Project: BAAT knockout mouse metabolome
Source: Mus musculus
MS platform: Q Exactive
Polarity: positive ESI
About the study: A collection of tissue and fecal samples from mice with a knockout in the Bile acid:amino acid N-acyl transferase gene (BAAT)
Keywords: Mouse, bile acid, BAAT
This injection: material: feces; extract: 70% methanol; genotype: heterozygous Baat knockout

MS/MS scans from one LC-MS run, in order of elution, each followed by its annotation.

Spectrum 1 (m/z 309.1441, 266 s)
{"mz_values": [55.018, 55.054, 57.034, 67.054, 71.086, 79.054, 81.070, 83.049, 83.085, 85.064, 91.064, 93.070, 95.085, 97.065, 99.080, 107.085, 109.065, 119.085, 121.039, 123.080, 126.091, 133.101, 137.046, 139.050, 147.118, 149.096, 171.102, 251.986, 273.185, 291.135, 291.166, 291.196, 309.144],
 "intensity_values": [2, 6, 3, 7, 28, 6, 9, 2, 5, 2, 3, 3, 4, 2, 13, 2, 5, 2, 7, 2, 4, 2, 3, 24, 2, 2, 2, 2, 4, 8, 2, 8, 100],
 "annotation": ["C3H3O+", "C4H7+", "C3H5O+", "C5H7+", "C5H11+", "C6H7+", "C6H9+", "C5H7O+", "C6H11+", "C5H9O+", "", "C7H9+", "C7H11+", "C6H9O+", "C6H11O+", "C8H11+", "C7H9O+", "C9H11+", "C6H5N2O+", "C8H11O+", "C7H12NO+", "C10H13+", "", "C6H7N2O2+", "", "C10H13O+", "C9H15O3+", "", "", "C15H19N2O4+", "", "", "C15H21N2O5+ precursor"]}
-> C15H21N2O5+; most likely C15H20N2O5 as [M+H]+. No structure assigned.

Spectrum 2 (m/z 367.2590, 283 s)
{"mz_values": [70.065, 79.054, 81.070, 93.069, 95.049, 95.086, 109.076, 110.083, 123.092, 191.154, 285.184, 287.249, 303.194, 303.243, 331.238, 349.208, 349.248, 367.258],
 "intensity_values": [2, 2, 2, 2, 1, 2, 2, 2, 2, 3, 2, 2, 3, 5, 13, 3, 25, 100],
 "annotation": ["C4H8N+", "C6H7+", "C6H9+", "C7H9+", "C6H7O+", "C7H11+", "C6H9N2+", "", "C7H11N2+", "C12H19N2+", "C19H25O2+", "C19H31N2+", "", "C19H31N2O+", "C20H31N2O2+", "", "C20H33N2O3+", "C20H35N2O4+ precursor"]}
-> C20H35N2O4+; most likely C20H34N2O4 as [M+H]+. No structure assigned.

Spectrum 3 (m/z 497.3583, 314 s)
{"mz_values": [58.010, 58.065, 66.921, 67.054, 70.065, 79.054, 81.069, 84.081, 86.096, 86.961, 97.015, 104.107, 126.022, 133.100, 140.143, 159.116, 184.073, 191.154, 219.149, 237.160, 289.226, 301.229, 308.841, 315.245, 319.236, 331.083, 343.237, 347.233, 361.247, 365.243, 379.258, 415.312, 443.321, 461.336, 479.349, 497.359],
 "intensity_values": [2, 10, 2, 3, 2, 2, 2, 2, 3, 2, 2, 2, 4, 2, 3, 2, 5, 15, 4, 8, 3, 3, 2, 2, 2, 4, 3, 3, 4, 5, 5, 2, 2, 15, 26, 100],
 "annotation": ["", "C3H8N+", "", "C5H7+", "C4H8N+", "C6H7+", "C6H9+", "C5H10N+", "C5H12N+", "", "", "C5H14NO+", "", "", "C9H18N+", "", "C9H12O4+•", "C12H19N2+", "C13H19N2O+", "C13H21N2O2+", "C18H29N2O+", "", "", "", "", "", "", "", "", "C20H33N2O4+", "C21H35N2O4+", "", "", "C27H45N2O4+", "C27H47N2O5+", "C27H49N2O6+ precursor"]}
-> Ion formula C27H49N2O6+; adduct and structure open.

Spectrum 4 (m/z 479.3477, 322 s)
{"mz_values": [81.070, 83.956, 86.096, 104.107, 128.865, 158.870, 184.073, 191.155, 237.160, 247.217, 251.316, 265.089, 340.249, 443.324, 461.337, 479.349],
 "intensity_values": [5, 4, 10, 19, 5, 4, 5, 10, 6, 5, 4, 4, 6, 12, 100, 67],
 "annotation": ["C6H9+", "", "C5H12N+", "C5H14NO+", "", "", "", "C12H19N2+", "C13H21N2O2+", "C16H27N2+", "", "", "C19H34NO4+", "", "C27H45N2O4+", "C27H47N2O5+ precursor"]}
-> Ion formula C27H47N2O5+; adduct and structure open.

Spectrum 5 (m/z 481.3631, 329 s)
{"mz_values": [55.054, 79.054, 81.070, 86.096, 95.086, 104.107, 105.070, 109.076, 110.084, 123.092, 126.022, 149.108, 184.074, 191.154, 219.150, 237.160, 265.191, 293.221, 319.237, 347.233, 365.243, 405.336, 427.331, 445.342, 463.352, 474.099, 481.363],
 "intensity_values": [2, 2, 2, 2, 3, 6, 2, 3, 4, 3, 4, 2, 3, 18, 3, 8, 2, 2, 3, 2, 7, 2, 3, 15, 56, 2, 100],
 "annotation": ["C4H7+", "C6H7+", "C6H9+", "C5H12N+", "C7H11+", "C5H14NO+", "", "C6H9N2+", "", "C7H11N2+", "", "C9H13N2+", "", "C12H19N2+", "", "C13H21N2O2+", "C15H25N2O2+", "", "", "", "C20H33N2O4+", "", "C27H43N2O2+", "C27H45N2O3+", "C27H47N2O4+", "", "C27H49N2O5+ precursor"]}
-> Ion formula C27H49N2O5+; adduct and structure open.

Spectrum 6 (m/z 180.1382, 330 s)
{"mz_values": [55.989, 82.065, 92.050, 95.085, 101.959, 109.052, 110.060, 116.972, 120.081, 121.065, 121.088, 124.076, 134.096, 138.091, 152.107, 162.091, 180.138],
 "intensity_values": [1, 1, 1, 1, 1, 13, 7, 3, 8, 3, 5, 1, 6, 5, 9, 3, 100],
 "annotation": ["", "C5H8N+", "C6H6N+", "C7H11+", "", "C6H7NO+•", "C6H8NO+", "", "C8H10N+", "C8H9O+", "C8H11N+•", "C7H10NO+", "C9H12N+", "C8H12NO+", "C9H14NO+", "", "C11H18NO+ precursor"]}
-> Ion formula C11H18NO+; adduct and structure open.

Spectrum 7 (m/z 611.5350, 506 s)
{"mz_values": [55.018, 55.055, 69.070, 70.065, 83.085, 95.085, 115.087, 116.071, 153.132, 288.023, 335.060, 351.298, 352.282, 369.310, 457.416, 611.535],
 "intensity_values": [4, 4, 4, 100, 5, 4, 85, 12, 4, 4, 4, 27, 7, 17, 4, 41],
 "annotation": ["", "", "C5H9+", "C4H8N+", "C6H11+", "C7H11+", "C5H11N2O+", "C5H10NO2+", "", "", "", "", "", "C21H41N2O3+", "", "C36H71N2O5+ precursor"]}
-> C36H71N2O5+; most likely C36H70N2O5 as [M+H]+. No structure assigned. Class: Carboxylic acids and derivatives.
Possible structures for C36H70N2O5 [M+H]+ (probability): CCCCCCCCCCCCCC(CC(=O)NC(CCCN)C(=O)O)OC(=O)CCCCCCCCCCCC(C)C (in silico) (0.08) | CC(C)CCCCCCCCCCCC(=O)OC(CCCCCCCCCCC(C)C)CC(=O)NC(CCCN)C(=O)O (in silico) (0.03) | not listed (0.89)

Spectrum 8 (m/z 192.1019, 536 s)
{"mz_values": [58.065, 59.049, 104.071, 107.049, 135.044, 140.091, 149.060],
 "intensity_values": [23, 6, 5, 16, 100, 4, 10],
 "annotation": ["C3H8N+", "C3H7O+", "C4H10NO2+", "C7H7O+", "C8H7O2+", "", "C9H9O2+"]}
-> Ion formula C11H14NO2+; adduct and structure open.
